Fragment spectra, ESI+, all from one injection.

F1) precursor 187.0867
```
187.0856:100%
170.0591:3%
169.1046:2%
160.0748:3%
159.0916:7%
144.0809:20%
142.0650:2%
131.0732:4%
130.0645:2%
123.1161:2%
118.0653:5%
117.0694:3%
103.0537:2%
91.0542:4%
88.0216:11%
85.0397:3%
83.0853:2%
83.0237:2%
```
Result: The ion is C11H11N2O+. Confidence 0.99. Elutes at 181 s.
Assigned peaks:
83.0237 = C3H3N2O+
85.0397 = C3H5N2O+
91.0542 = C7H7+ (loss of C4H4N2O)
103.0537 = C8H7+ (loss of C3H4N2O)
117.0694 = C9H9+ (loss of C2H2N2O)
118.0653 = C8H8N+ (loss of C3H3NO)
130.0645 = C9H8N+ (loss of C2H3NO)
131.0732 = C9H9N+•
142.0650 = C10H8N+ (loss of CH3NO)
144.0809 = C10H10N+ (loss of HNCO)
159.0916 = C10H11N2+ (loss of CO)
160.0748 = C10H10NO+ (loss of HCN)
187.0856 = precursor

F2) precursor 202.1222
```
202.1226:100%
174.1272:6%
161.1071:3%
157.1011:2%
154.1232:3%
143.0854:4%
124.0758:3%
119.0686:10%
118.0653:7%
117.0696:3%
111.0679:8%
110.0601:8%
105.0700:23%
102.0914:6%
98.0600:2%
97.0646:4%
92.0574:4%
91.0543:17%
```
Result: The ion is C13H16NO+. Confidence 0.98. Elutes at 196 s.
Assigned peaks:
91.0543 = C7H7+
97.0646 = C6H9O+
98.0600 = C5H8NO+
102.0914 = C5H12NO+
105.0700 = C8H9+ (loss of C5H7NO)
110.0601 = C6H8NO+ (loss of C7H8)
117.0696 = C9H9+ (loss of C4H7NO)
118.0653 = C8H8N+ (loss of C5H8O)
124.0758 = C7H10NO+ (loss of C6H6)
143.0854 = C11H11+ (loss of C2H5NO)
157.1011 = C12H13+ (loss of CH3NO)
174.1272 = C12H16N+ (loss of CO)
202.1226 = precursor

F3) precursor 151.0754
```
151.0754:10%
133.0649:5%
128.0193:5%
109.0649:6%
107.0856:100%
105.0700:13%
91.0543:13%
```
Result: Likely formula C9H10O2 ([M+H]+, ion C9H11O2+). Class: Benzene and substituted derivatives. Confidence 0.98. Elutes at 200 s.
Assigned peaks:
91.0543 = C7H7+ (loss of C2H4O2)
105.0700 = C8H9+ (loss of CH2O2)
107.0856 = C8H11+ (loss of CO2)
109.0649 = C7H9O+ (loss of C2H2O)
133.0649 = C9H9O+ (loss of H2O)
151.0754 = precursor
Ranked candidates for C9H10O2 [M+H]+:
3,4-Dimethylbenzoic acid, Cc1ccc(C(=O)O)cc1C (23%)
Hydrocinnamic acid, O=C(O)CCc1ccccc1 (9%)
3,5-dimethylbenzoic acid, Cc1cc(C)cc(C(=O)O)c1 (8%)
2,3-dimethylbenzoic acid, Cc1cccc(C(=O)O)c1C (7%)
2,4-dimethylbenzoic acid, Cc1ccc(C(=O)O)c(C)c1 (5%)
other (48%)

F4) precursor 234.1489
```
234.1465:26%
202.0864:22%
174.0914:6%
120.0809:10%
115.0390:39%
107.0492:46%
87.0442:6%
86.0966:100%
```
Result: The ion is C14H20NO2+. Confidence 1.00. Elutes at 201 s.
Assigned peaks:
86.0966 = C5H12N+
87.0442 = C4H7O2+
107.0492 = C7H7O+
120.0809 = C8H10N+
174.0914 = C11H12NO+ (loss of C3H8O)
234.1465 = precursor

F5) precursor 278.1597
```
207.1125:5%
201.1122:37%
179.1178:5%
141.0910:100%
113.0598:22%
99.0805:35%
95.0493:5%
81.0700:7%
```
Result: Likely formula C12H20O6 ([M+NH4]+, ion C12H24NO6+). Confidence 0.98. Elutes at 202 s.
Assigned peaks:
81.0700 = C6H9+
95.0493 = C6H7O+
99.0805 = C6H11O+
113.0598 = C6H9O2+
141.0910 = C8H13O2+
201.1122 = C10H17O4+ (loss of C2H7NO2)

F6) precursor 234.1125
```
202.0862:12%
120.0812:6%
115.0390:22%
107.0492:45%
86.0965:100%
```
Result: The ion is C13H16NO3+. Confidence 0.99. Elutes at 202 s.
Assigned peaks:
86.0965 = C5H12N+
107.0492 = C7H7O+
115.0390 = C5H7O3+
120.0812 = C8H10N+
202.0862 = C12H12NO2+ (loss of CH4O)
Ranked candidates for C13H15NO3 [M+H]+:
methyl 4-(2,3-dihydroindol-1-yl)-4-oxobutanoate, COC(=O)CCC(=O)N1CCc2ccccc21 (18%)
COC(=O)CCC(=O)NC=Cc1ccccc1 (in silico) (6%)
other (76%)

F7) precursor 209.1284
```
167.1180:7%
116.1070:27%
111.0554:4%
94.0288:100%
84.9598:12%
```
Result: The ion is C11H17N2O2+. Confidence 1.00. Elutes at 203 s.
Assigned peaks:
94.0288 = C5H4NO+
111.0554 = C5H7N2O+ (loss of C6H10O)
116.1070 = C6H14NO+ (loss of C5H3NO)
167.1180 = C9H15N2O+ (loss of C2H2O)

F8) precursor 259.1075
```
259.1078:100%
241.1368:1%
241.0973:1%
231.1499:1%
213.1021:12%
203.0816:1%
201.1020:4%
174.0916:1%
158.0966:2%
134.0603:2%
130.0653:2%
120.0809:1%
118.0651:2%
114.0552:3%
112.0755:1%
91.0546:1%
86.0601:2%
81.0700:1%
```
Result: The ion is C14H15N2O3+. Confidence 0.99. Elutes at 204 s.
Assigned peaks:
81.0700 = C6H9+
86.0601 = C4H8NO+
91.0546 = C7H7+
112.0755 = C6H10NO+
114.0552 = C5H8NO2+
118.0651 = C8H8N+
120.0809 = C8H10N+
130.0653 = C9H8N+
134.0603 = C8H8NO+
158.0966 = C11H12N+
174.0916 = C11H12NO+ (loss of C3H3NO2)
201.1020 = C12H13N2O+ (loss of C2H2O2)
203.0816 = C11H11N2O2+ (loss of C3H4O)
213.1021 = C13H13N2O+ (loss of CH2O2)
241.0973 = C14H13N2O2+ (loss of H2O)
259.1078 = precursor

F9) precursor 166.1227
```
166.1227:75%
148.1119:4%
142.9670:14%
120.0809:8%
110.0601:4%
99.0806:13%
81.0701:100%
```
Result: The ion is C10H16NO+. Confidence 1.00. Elutes at 205 s.
Assigned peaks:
81.0701 = C6H9+ (loss of C4H7NO)
99.0806 = C6H11O+ (loss of C4H5N)
110.0601 = C6H8NO+ (loss of C4H8)
120.0809 = C8H10N+ (loss of C2H6O)
148.1119 = C10H14N+ (loss of H2O)
166.1227 = precursor

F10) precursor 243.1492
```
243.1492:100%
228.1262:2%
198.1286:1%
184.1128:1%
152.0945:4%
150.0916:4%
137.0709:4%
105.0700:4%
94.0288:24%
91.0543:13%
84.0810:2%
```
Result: Likely formula C15H18N2O ([M+H]+, ion C15H19N2O+). Confidence 0.96. Elutes at 209 s.
Assigned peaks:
84.0810 = C5H10N+
91.0543 = C7H7+
94.0288 = C5H4NO+
105.0700 = C8H9+
137.0709 = C7H9N2O+
150.0916 = C9H12NO+ (loss of C6H7N)
152.0945 = C8H12N2O+•
184.1128 = C13H14N+ (loss of C2H5NO)
198.1286 = C14H16N+ (loss of CH3NO)
243.1492 = precursor
Ranked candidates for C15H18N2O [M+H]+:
CC(C)C=C1N=C(CCc2ccccc2)NC1=O (in silico) (13%)
other (87%)

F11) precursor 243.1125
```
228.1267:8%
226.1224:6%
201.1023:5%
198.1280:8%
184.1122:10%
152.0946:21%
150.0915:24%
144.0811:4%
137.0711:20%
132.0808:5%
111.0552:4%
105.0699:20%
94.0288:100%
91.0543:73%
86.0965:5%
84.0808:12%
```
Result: The ion is C14H15N2O2+. Confidence 0.99. Elutes at 209 s.
Assigned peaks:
84.0808 = C5H10N+
91.0543 = C7H7+
94.0288 = C5H4NO+
105.0699 = C8H9+
111.0552 = C5H7N2O+
132.0808 = C9H10N+
137.0711 = C7H9N2O+
144.0811 = C10H10N+ (loss of C4H5NO2)
150.0915 = C9H12NO+ (loss of C5H3NO)
152.0946 = C8H12N2O+•
184.1122 = C13H14N+ (loss of CHNO2)
201.1023 = C12H13N2O+ (loss of C2H2O)

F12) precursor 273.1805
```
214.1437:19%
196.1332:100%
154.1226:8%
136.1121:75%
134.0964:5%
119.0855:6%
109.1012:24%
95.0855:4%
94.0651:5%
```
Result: Likely formula C13H21NO4 ([M+NH4]+, ion C13H25N2O4+). Confidence 0.97. Elutes at 214 s.
Assigned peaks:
94.0651 = C6H8N+
95.0855 = C7H11+
109.1012 = C8H13+
119.0855 = C9H11+
134.0964 = C9H12N+
136.1121 = C9H14N+
154.1226 = C9H16NO+
196.1332 = C11H18NO2+ (loss of C2H7NO2)
214.1437 = C11H20NO3+ (loss of C2H5NO)

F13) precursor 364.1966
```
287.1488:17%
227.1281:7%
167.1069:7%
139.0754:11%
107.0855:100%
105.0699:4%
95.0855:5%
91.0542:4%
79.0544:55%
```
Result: Likely formula C16H26O8 ([M+NH4]+, ion C16H30NO8+). Class: Carboxylic acids and derivatives. Confidence 0.99. Elutes at 218 s.
Assigned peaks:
79.0544 = C6H7+
91.0542 = C7H7+
95.0855 = C7H11+
105.0699 = C8H9+
107.0855 = C8H11+
139.0754 = C8H11O2+
167.1069 = C10H15O2+
227.1281 = C12H19O4+
287.1488 = C14H23O6+ (loss of C2H7NO2)
Ranked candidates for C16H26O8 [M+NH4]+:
3,6,8-triacetyloxyoctyl acetate, CC(=O)OCCC(CCC(CCOC(C)=O)OC(C)=O)OC(C)=O (20%)
[6-acetyloxy-2,5-bis(acetyloxymethyl)hexyl] acetate, CC(=O)OCC(CCC(COC(C)=O)COC(C)=O)COC(C)=O (8%)
2,7,8-triacetyloxyoctyl acetate, CC(=O)OCC(CCCCC(COC(C)=O)OC(C)=O)OC(C)=O (4%)
(3,5,6-triacetyloxy-2-methylheptyl) acetate, CC(=O)OCC(C)C(CC(OC(C)=O)C(C)OC(C)=O)OC(C)=O (4%)
other (64%)

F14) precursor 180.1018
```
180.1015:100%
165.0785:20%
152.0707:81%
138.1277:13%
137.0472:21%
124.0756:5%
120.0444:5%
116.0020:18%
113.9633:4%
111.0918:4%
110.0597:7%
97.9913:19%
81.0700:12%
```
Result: Likely formula C10H13NO2 ([M+H]+, ion C10H14NO2+). Class: Benzene and substituted derivatives. Confidence 0.92. Elutes at 220 s.
Assigned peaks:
81.0700 = C6H9+ (loss of C4H5NO2)
110.0597 = C6H8NO+ (loss of C4H6O)
120.0444 = C7H6NO+ (loss of C3H8O)
124.0756 = C7H10NO+ (loss of C3H4O)
137.0472 = C7H7NO2+•
152.0707 = C8H10NO2+ (loss of C2H4)
165.0785 = C9H11NO2+•
180.1015 = precursor
Ranked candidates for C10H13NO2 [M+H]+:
ethyl 4-(methylamino)benzoate, CCOC(=O)c1ccc(NC)cc1 (54%)
other (46%)

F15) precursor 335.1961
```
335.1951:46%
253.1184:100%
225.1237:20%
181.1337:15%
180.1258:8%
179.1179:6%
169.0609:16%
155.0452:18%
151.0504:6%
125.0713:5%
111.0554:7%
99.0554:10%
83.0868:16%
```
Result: Likely formula C18H26N2O4 ([M+H]+, ion C18H27N2O4+). Confidence 0.96. Elutes at 239 s.
Assigned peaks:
99.0554 = C4H7N2O+
111.0554 = C5H7N2O+
125.0713 = C6H9N2O+
151.0504 = C7H7N2O2+
155.0452 = C6H7N2O3+
169.0609 = C7H9N2O3+
179.1179 = C10H15N2O+
181.1337 = C10H17N2O+
225.1237 = C11H17N2O3+
253.1184 = C12H17N2O4+ (loss of C6H10)
335.1951 = precursor

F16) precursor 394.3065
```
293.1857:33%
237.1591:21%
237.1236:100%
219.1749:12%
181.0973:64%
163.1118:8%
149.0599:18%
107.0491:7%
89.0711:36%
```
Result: Ion formula probably C22H40N3O3+. Confidence 0.66. Elutes at 253 s.
Assigned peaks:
89.0711 = C3H9N2O+
107.0491 = C7H7O+
149.0599 = C9H9O2+
163.1118 = C11H15O+
181.0973 = C9H13N2O2+
219.1749 = C15H23O+
237.1236 = C12H17N2O3+
237.1591 = C13H21N2O2+
293.1857 = C16H25N2O3+

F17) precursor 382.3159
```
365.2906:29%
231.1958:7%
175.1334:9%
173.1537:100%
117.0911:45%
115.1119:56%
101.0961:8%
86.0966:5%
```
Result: Likely formula C19H40O6 ([M+NH4]+, ion C19H44NO6+). Class: Organooxygen compounds. Confidence 0.99. Elutes at 273 s.
Assigned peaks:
101.0961 = C6H13O+
115.1119 = C7H15O+
117.0911 = C6H13O2+
173.1537 = C10H21O2+
175.1334 = C9H19O3+
365.2906 = C19H41O6+ (loss of NH3)
Ranked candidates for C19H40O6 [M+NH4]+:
5,8,11,14-tetramethyl-4,7,10,13,16-pentaoxaicosan-2-ol, CCCCOCC(C)OCC(C)OCC(C)OCC(C)OCC(C)O (47%)
CCCCOC(C)COC(C)COC(C)COC(C)COC(C)CO (11%)
CC(C)COC(C)COC(C)COC(C)COC(C)COC(C)CO (9%)
other (33%)

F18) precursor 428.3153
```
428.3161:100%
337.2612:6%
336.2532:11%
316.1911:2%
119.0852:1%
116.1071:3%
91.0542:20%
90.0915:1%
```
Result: The ion is C27H42NO3+. Confidence 1.00. Elutes at 279 s.
Assigned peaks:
90.0915 = C4H12NO+
91.0542 = C7H7+
116.1071 = C6H14NO+
119.0852 = C9H11+
316.1911 = C19H26NO3+
336.2532 = C20H34NO3+ (loss of C7H8)
337.2612 = C20H35NO3+•
428.3161 = precursor

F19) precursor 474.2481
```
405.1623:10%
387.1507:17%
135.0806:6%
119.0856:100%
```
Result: Best formula C25H33N5O3 as [M+Na]+; not identified further. Elutes at 300 s.
Assigned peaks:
119.0856 = C9H11+
135.0806 = C9H11O+

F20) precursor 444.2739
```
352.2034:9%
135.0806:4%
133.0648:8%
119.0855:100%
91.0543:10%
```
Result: Ion formula probably C26H38NO5+. This ion alone may not settle the call. Confidence 0.57. Elutes at 304 s.
Assigned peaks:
91.0543 = C7H7+
119.0855 = C9H11+
133.0648 = C9H9O+
135.0806 = C9H11O+

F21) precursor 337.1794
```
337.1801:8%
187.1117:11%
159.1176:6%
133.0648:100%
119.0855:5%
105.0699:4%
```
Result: Ion formula probably C22H25O3+. Confidence 0.69. Elutes at 306 s.
Assigned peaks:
105.0699 = C8H9+
119.0855 = C9H11+
133.0648 = C9H9O+
159.1176 = C12H15+
187.1117 = C13H15O+
337.1801 = precursor

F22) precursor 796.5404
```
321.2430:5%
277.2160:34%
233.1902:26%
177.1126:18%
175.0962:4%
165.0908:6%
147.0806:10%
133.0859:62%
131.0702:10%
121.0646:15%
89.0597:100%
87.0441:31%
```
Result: Likely formula C40H74O14 ([M+NH4]+, ion C40H78NO14+). Class: Benzene and substituted derivatives. Confidence 0.96. Elutes at 313 s.
Assigned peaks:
87.0441 = C4H7O2+
89.0597 = C4H9O2+
121.0646 = C8H9O+
131.0702 = C6H11O3+
133.0859 = C6H13O3+
147.0806 = C10H11O+
165.0908 = C10H13O2+
175.0962 = C8H15O4+
177.1126 = C8H17O4+
233.1902 = C16H25O+
277.2160 = C18H29O2+
321.2430 = C20H33O3+
Ranked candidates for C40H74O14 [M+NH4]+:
Triton X-100.13, CC(C)(C)CC(C)(C)c1ccc(OCCOCCOCCOCCOCCOCCOCCOCCOCCOCCOCCOCCOCCO)cc1 (48%)
CCCCCCCCc1ccc(OCCOCCOCCOCCOCCOCCOCCOCCOCCOCCOCCOCCOCCO)cc1 (15%)
other (37%)

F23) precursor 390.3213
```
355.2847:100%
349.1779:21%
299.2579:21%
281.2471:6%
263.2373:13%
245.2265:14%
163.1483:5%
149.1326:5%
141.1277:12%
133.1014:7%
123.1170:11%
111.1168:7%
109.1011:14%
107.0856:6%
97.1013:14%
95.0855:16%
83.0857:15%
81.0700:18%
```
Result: The ion is C21H44NO5+. Confidence 1.00. Elutes at 327 s.
Assigned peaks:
81.0700 = C6H9+
83.0857 = C6H11+
95.0855 = C7H11+
97.1013 = C7H13+
107.0856 = C8H11+
109.1011 = C8H13+
111.1168 = C8H15+
123.1170 = C9H15+
133.1014 = C10H13+
141.1277 = C9H17O+
149.1326 = C11H17+
163.1483 = C12H19+
245.2265 = C18H29+
263.2373 = C18H31O+
281.2471 = C18H33O2+
299.2579 = C18H35O3+ (loss of C3H9NO2)
355.2847 = C21H39O4+ (loss of H2O + NH3)

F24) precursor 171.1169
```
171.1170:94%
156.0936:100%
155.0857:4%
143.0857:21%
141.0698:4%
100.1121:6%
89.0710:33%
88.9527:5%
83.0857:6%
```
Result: The ion is C13H15+. Confidence 0.98. Elutes at 345 s.
Assigned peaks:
83.0857 = C6H11+ (loss of C7H4)
141.0698 = C11H9+ (loss of C2H6)
143.0857 = C11H11+ (loss of C2H4)
155.0857 = C12H11+ (loss of CH4)
156.0936 = C12H12+•
171.1170 = precursor

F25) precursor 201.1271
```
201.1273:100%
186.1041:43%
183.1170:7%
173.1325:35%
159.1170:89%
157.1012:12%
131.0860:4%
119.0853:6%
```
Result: The ion is C14H17O+. Confidence 0.99. Elutes at 356 s.
Assigned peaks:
119.0853 = C9H11+ (loss of C5H6O)
131.0860 = C10H11+ (loss of C4H6O)
157.1012 = C12H13+ (loss of C2H4O)
159.1170 = C12H15+ (loss of C2H2O)
173.1325 = C13H17+ (loss of CO)
183.1170 = C14H15+ (loss of H2O)
186.1041 = C13H14O+•
201.1273 = precursor

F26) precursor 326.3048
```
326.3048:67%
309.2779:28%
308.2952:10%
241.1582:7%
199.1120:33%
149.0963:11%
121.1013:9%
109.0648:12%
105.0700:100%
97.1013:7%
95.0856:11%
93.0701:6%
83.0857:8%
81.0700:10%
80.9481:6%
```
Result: The ion is C20H40NO2+. Confidence 1.00. Elutes at 364 s.
Assigned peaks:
81.0700 = C6H9+
83.0857 = C6H11+
93.0701 = C7H9+
95.0856 = C7H11+
97.1013 = C7H13+
105.0700 = C8H9+
109.0648 = C7H9O+
121.1013 = C9H13+
149.0963 = C10H13O+
308.2952 = C20H38NO+ (loss of H2O)
309.2779 = C20H37O2+ (loss of NH3)
326.3048 = precursor

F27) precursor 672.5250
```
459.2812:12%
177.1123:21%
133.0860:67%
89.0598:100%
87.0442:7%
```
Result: Likely formula C34H70O11 ([M+NH4]+, ion C34H74NO11+). Class: Organooxygen compounds. Confidence 0.93. Elutes at 375 s.
Assigned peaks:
87.0442 = C4H7O2+
89.0598 = C4H9O2+
133.0860 = C6H13O3+
177.1123 = C8H17O4+
459.2812 = C20H43O11+
Ranked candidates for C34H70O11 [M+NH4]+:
CCCCCCCCCCCCCCOCCOCCOCCOCCOCCOCCOCCOCCOCCOCCO (28%)
CCCCCCCCCCCCC(C)OCCOCCOCCOCCOCCOCCOCCOCCOCCOCCO (in silico) (5%)
other (67%)

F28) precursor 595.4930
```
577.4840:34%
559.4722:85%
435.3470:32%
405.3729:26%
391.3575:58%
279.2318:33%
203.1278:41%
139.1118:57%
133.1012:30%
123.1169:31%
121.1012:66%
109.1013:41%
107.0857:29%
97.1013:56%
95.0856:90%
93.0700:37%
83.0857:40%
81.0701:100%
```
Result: The ion is C36H67O6+. Class: Fatty Acyls. Confidence 0.92. Elutes at 429 s.
Assigned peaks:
81.0701 = C6H9+
83.0857 = C6H11+
93.0700 = C7H9+
95.0856 = C7H11+
97.1013 = C7H13+
107.0857 = C8H11+
109.1013 = C8H13+
121.1012 = C9H13+
123.1169 = C9H15+
133.1012 = C10H13+
139.1118 = C9H15O+
203.1278 = C10H19O4+
279.2318 = C18H31O2+
391.3575 = C26H47O2+
405.3729 = C27H49O2+
435.3470 = C27H47O4+
559.4722 = C36H63O4+ (loss of 2 H2O)
577.4840 = C36H65O5+ (loss of H2O)

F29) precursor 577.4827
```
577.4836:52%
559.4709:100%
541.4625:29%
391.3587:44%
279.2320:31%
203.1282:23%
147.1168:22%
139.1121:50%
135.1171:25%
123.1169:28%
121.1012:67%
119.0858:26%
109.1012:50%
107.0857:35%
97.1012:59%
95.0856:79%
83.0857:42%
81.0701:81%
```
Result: The ion is C36H65O5+. Confidence 0.91. Elutes at 431 s.
Assigned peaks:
81.0701 = C6H9+
83.0857 = C6H11+
95.0856 = C7H11+
97.1012 = C7H13+
107.0857 = C8H11+
109.1012 = C8H13+
119.0858 = C9H11+
121.1012 = C9H13+
123.1169 = C9H15+
135.1171 = C10H15+
139.1121 = C9H15O+
147.1168 = C11H15+
203.1282 = C10H19O4+
279.2320 = C18H31O2+
391.3587 = C26H47O2+
541.4625 = C36H61O3+ (loss of 2 H2O)
559.4709 = C36H63O4+ (loss of H2O)
577.4836 = precursor

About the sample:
Source: Homo sapiens
Instrument: Q Exactive
Study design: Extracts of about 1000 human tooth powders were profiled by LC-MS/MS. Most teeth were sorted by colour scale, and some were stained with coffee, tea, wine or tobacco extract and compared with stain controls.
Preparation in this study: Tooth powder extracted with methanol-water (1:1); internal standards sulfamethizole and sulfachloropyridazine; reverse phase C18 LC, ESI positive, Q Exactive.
Sample metadata: clinical group: no disease reported; method: C18 reverse phase, ESI positive, Q Exactive; extract: methanol-water (1:1); material: tooth powder
Data set: phase2 1000 teeth
Keywords: Teeth, Stains
Accession: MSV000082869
